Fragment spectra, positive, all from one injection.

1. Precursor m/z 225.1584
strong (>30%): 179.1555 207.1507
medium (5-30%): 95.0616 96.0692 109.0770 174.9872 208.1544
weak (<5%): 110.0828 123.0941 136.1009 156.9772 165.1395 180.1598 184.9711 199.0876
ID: C12H21N2O2+; most likely C12H20N2O2 as [M+H]+. No structure assigned. Class: Fatty Acyls. Eluted at 162 s.
Peak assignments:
m/z 95.0616 C5H7N2+
m/z 109.0770 C6H9N2+
m/z 179.1555 C11H19N2+ (loss of CH2O2)
m/z 207.1507 C12H19N2O+ (loss of H2O)
Structure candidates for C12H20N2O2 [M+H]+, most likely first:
8-(1-methylimidazol-2-yl)octanoic acid, Cn1ccnc1CCCCCCCC(=O)O, p=0.50
none of these, p=0.50

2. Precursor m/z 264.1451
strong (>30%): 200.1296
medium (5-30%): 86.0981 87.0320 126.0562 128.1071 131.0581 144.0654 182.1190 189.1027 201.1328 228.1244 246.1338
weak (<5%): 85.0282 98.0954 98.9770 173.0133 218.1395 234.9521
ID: C11H22NO6+; most likely C11H21NO6 as [M+H]+. No structure assigned. Eluted at 25 s.
Peak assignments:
m/z 85.0282 C4H5O2+
m/z 86.0981 C5H12N+
m/z 98.0954 C6H12N+
m/z 126.0562 C6H8NO2+
m/z 128.1071 C7H14NO+
m/z 144.0654 C6H10NO3+
m/z 182.1190 C10H16NO2+ (loss of CH6O4)
m/z 200.1296 C10H18NO3+ (loss of CH2O2 + H2O)
m/z 218.1395 C10H20NO4+ (loss of CH2O2)
m/z 228.1244 C11H18NO4+ (loss of 2 H2O)
m/z 246.1338 C11H20NO5+ (loss of H2O)
Structure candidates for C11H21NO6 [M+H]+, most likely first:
CC(C)CC(NCC(=O)C(O)C(O)CO)C(=O)O, p=0.19
CC(C)CC(NCC1(O)OCC(O)C1O)C(=O)O (in silico), p=0.16
none of these, p=0.65

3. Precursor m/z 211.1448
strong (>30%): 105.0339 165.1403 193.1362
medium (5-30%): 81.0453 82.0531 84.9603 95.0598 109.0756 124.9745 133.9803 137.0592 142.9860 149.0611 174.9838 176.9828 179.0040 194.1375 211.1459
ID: C11H19N2O2+; most likely C11H18N2O2 as [M+H]+. No structure assigned. Eluted at 121 s.
Peak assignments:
m/z 81.0453 C4H5N2+
m/z 95.0598 C5H7N2+
m/z 105.0339 C7H5O+
m/z 109.0756 C6H9N2+
m/z 137.0592 C8H9O2+ (loss of C3H10N2)
m/z 165.1403 C10H17N2+ (loss of CH2O2)
m/z 193.1362 C11H17N2O+ (loss of H2O)
m/z 211.1459 precursor
Structure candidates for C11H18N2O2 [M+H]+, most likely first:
8-(1H-imidazol-2-yl)octanoic acid, O=C(O)CCCCCCCc1ncc[nH]1, p=0.14
8-(1H-imidazol-5-yl)octanoic acid, O=C(O)CCCCCCCc1cnc[nH]1, p=0.07
7-(1-methylimidazol-2-yl)heptanoic acid, Cn1ccnc1CCCCCCC(=O)O, p=0.04
none of these, p=0.75

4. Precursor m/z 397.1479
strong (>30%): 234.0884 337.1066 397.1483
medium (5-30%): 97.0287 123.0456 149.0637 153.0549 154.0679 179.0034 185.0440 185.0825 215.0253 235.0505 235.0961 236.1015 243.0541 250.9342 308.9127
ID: C17H26NaO9+; most likely C17H26O9 as [M+Na]+. No structure assigned. Eluted at 147 s.
Peak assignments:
m/z 97.0287 C5H5O2+
m/z 123.0456 C7H7O2+
m/z 153.0549 C8H9O3+
m/z 185.0825 C9H13O4+
m/z 397.1483 precursor
Structure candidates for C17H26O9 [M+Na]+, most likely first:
Dihydrosyringin, COc1cc(CCCO)cc(OC)c1OC1OC(CO)C(O)C(O)C1O, p=0.18
none of these, p=0.82

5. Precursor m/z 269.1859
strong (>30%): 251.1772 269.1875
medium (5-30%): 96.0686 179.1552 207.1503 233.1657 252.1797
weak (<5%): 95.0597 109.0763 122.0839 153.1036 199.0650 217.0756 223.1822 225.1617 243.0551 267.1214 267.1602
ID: Formula only (level 4): C14H24N2O3, [M+H]+. Eluted at 160 s.
Peak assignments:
m/z 95.0597 C5H7N2+
m/z 109.0763 C6H9N2+
m/z 153.1036 C8H13N2O+
m/z 179.1552 C11H19N2+ (loss of C3H6O3)
m/z 207.1503 C12H19N2O+ (loss of C2H6O2)
m/z 223.1822 C13H23N2O+ (loss of CH2O2)
m/z 225.1617 C12H21N2O2+ (loss of C2H4O)
m/z 233.1657 C14H21N2O+ (loss of 2 H2O)
m/z 251.1772 C14H23N2O2+ (loss of H2O)
m/z 269.1875 precursor

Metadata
Source: Homo sapiens
Acquired on: impact
This injection: extract: methanol-water (1:1); method: C18 reverse phase, positive ESI, Bruker Maxis Impact; clinical group: healthy; material: feces
Study: SEED Grants - - Fecal
Repository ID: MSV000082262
